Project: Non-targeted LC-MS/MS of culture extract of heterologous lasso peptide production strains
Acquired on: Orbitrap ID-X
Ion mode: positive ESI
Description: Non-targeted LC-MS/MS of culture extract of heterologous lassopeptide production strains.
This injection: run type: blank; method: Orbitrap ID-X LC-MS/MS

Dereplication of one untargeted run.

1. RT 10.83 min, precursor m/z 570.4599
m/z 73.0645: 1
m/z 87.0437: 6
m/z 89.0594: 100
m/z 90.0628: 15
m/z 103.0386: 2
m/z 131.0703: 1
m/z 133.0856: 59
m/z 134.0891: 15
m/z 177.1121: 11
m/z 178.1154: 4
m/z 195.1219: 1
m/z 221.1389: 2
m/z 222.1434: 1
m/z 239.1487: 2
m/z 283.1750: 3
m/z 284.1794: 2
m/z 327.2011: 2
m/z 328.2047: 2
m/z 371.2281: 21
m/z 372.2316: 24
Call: C29H64NO9+; most likely C29H60O9 as [M+NH4]+. No structure assigned. Likely class: Organooxygen compounds. Estimated probability 0.96.
Annotated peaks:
371.2281 C16H35O9+
89.0594 C4H9O2+
87.0437 C4H7O2+
Candidates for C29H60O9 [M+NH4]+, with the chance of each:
CCCCCCCCCCCC(C)OCCOCCOCCOCCOCCOCCOCCOCCO 0.26
CCCCCCCCCCCCCOCCOCCOCCOCCOCCOCCOCCOCCO 0.14
CCCCCCCCCCC(CC)OCCOCCOCCOCCOCCOCCOCCOCCO (in silico) 0.04
CCCCCCC(CCCCCC)OCCOCCOCCOCCOCCOCCOCCOCCO (in silico) 0.03
something else 0.53

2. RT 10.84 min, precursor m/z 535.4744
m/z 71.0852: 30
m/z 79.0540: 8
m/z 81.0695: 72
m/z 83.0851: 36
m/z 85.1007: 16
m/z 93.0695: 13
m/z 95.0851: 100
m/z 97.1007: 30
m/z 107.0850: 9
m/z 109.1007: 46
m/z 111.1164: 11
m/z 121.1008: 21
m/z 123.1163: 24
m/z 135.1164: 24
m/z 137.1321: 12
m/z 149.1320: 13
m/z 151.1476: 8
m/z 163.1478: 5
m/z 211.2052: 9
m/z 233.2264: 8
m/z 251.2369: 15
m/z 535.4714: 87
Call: Best ion formula, uncertain: C34H63O4+.
Annotated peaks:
535.4714 C34H63O4+ precursor
251.2369 C17H31O+
233.2264 C17H29+
211.2052 C14H27O+
163.1478 C12H19+
151.1476 C11H19+
149.1320 C11H17+
137.1321 C10H17+
135.1164 C10H15+
123.1163 C9H15+
121.1008 C9H13+
111.1164 C8H15+
109.1007 C8H13+
107.0850 C8H11+
97.1007 C7H13+
95.0851 C7H11+
93.0695 C7H9+
85.1007 C6H13+
83.0851 C6H11+
81.0695 C6H9+
79.0540 C6H7+
71.0852 C5H11+

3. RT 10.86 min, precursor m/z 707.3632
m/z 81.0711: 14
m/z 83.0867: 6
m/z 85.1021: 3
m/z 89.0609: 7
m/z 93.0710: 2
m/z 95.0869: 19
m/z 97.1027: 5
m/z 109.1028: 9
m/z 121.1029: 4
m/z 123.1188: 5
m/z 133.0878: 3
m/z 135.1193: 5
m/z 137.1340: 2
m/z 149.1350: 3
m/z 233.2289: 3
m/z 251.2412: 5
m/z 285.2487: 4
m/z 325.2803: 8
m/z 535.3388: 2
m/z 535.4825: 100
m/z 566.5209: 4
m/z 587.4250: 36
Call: Unknown.
